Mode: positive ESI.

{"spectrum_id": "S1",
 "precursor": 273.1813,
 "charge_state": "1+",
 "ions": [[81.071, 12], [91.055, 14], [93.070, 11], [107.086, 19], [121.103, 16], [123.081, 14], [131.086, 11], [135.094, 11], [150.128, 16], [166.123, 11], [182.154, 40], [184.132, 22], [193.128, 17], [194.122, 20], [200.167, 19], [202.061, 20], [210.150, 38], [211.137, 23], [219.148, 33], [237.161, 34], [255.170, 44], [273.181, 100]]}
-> Best ion formula, uncertain: C13H25N2O4+. Retention 2.9 min.
Peak assignments: 273.181 precursor | 255.170 C13H23N2O3+ (loss of H2O) | 237.161 C13H21N2O2+ (loss of 2 H2O) | 210.150 C12H20NO2+ (loss of CH5NO2) | 200.167 C11H22NO2+ (loss of C2H3NO2) | 182.154 C11H20NO+ (loss of C2H5NO3) | 166.123 C10H16NO+ | 150.128 C10H16N+ | 131.086 C10H11+ | 123.081 C8H11O+ | 107.086 C8H11+ | 93.070 C7H9+ | 91.055 C7H7+ | 81.071 C6H9+

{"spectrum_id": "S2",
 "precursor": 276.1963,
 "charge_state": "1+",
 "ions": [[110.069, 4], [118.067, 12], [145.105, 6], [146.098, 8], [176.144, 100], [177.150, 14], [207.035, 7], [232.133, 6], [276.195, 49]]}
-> Composition C17H26NO2+; not identified further. Retention 3.9 min.
Peak assignments: 276.195 precursor | 232.133 C14H18NO2+ (loss of C3H8) | 176.144 C12H18N+ | 146.098 C10H12N+ | 118.067 C8H8N+

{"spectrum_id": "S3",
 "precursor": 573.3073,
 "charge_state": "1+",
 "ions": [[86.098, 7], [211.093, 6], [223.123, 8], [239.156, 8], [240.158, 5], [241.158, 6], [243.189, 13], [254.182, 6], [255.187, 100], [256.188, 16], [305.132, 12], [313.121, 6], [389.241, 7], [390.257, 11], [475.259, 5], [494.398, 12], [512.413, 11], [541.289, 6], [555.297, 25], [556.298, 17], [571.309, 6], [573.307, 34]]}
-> Formula C27H35F3N10O ([M+H]+), rings plus double bonds: 14. No structure assigned. Retention 4.6 min.
Peak assignments: 573.307 precursor | 555.297 C27H34F3N10+ (loss of H2O) | 475.259 C23H30F3N8+ (loss of C4H6N2O) | 254.182 C9H22F2N5O+ | 86.098 C5H12N+

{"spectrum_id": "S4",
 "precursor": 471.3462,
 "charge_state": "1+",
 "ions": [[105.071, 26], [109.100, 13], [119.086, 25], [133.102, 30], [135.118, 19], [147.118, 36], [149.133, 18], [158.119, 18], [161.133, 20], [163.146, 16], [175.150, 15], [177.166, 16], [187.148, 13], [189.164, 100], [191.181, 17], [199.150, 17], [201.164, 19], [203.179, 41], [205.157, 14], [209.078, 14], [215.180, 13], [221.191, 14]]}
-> C30H47O4+; most likely C30H46O4 as [M+H]+. No structure assigned. Likely class: Prenol lipids. Retention 4.7 min.
Peak assignments: 221.191 C15H25O+ | 215.180 C16H23+ | 203.179 C15H23+ | 201.164 C15H21+ | 199.150 C15H19+ | 191.181 C14H23+ | 189.164 C14H21+ | 187.148 C14H19+ | 177.166 C13H21+ | 175.150 C13H19+ | 161.133 C12H17+ | 149.133 C11H17+ | 147.118 C11H15+ | 135.118 C10H15+ | 133.102 C10H13+ | 119.086 C9H11+ | 105.071 C8H9+

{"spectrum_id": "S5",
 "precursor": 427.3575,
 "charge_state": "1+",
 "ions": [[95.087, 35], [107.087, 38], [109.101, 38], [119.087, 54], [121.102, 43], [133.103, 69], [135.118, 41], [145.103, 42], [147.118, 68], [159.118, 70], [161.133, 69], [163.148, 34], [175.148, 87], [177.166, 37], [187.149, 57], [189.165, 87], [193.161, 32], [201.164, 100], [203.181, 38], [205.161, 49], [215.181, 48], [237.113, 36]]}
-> Composition C29H47O2+; not identified further. Retention 6.6 min.
Peak assignments: 215.181 C16H23+ | 205.161 C14H21O+ | 203.181 C15H23+ | 201.164 C15H21+ | 193.161 C13H21O+ | 189.165 C14H21+ | 187.149 C14H19+ | 177.166 C13H21+ | 175.148 C13H19+ | 163.148 C12H19+ | 161.133 C12H17+ | 159.118 C12H15+ | 147.118 C11H15+ | 145.103 C11H13+ | 135.118 C10H15+ | 133.103 C10H13+ | 121.102 C9H13+ | 119.087 C9H11+ | 109.101 C8H13+ | 107.087 C8H11+ | 95.087 C7H11+

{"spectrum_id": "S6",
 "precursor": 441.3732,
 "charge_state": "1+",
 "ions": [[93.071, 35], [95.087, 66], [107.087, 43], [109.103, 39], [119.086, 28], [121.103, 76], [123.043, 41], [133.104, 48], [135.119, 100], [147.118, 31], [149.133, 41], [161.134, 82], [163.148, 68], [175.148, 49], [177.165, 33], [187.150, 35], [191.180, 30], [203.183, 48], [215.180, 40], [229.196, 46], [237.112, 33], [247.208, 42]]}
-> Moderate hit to Soyaspongenol C, CC1(C)C=CC2(C)CCC3(C)C(=CCC4C5(C)CCC(O)C(C)(CO)C5CCC43C)C2C1; C30H48O2 as [M+H]+. The formula is firmer than the structure. Belongs to Lipids and lipid-like molecules > Prenol lipids. Retention 7.2 min.
Peak assignments: 247.208 C17H27O+ | 229.196 C17H25+ | 215.180 C16H23+ | 191.180 C14H23+ | 187.150 C14H19+ | 177.165 C13H21+ | 175.148 C13H19+ | 163.148 C12H19+ | 161.134 C12H17+ | 149.133 C11H17+ | 147.118 C11H15+ | 135.119 C10H15+ | 121.103 C9H13+ | 119.086 C9H11+ | 109.103 C8H13+ | 107.087 C8H11+ | 95.087 C7H11+ | 93.071 C7H9+

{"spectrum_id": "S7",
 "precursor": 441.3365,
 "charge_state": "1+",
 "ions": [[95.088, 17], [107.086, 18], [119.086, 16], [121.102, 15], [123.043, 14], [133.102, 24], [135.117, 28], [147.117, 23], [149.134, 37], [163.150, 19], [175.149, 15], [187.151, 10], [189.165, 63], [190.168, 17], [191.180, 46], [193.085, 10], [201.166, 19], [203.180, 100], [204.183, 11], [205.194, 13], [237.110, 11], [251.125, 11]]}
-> Level 3: related to the [M+H-H2O]+ ion of Oleanolic acid, CC1(C)CCC2(C(=O)O)CCC3(C)C(=CCC4C5(C)CCC(O)C(C)(C)C5CCC43C)C2C1, with +O -CH2 (+1.9793 Da). That gives C29H45O3+. The scaffold is a hypothesis. Retention 7.7 min.
Peak assignments: 203.180 C15H23+ | 201.166 C15H21+ | 191.180 C14H23+ | 189.165 C14H21+ | 175.149 C13H19+ | 163.150 C12H19+ | 149.134 C11H17+ | 147.117 C11H15+ | 135.117 C10H15+ | 133.102 C10H13+ | 121.102 C9H13+ | 119.086 C9H11+ | 107.086 C8H11+

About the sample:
Sample origin: Ceratotherium simum simum
MS platform: maXis
Study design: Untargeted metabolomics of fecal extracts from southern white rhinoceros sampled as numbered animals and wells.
Sample: method: C18 RP-UHPLC, positive mode, Bruker maXis Impact; material: feces; extract: methanol
Project: SD Zoo - TheWilds - Maxis
Tags: Rhino, fecal
